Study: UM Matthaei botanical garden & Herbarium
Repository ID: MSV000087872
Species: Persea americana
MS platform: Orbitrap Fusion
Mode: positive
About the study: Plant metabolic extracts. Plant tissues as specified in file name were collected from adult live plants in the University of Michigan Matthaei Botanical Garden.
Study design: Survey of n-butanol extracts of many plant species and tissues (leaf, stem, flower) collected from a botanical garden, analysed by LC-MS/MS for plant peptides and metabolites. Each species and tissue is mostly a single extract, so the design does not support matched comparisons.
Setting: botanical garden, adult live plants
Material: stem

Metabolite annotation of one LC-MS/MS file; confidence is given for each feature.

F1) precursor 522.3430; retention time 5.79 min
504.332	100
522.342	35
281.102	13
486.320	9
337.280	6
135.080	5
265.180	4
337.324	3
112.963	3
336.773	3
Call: Ion formula probably C29H48NO7+. Another ion of the same compound would help confirm this.

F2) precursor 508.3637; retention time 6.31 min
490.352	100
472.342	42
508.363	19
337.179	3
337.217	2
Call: Ion formula probably C29H50NO6+.

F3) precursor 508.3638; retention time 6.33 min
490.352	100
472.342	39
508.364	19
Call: Ion formula probably C29H50NO6+.
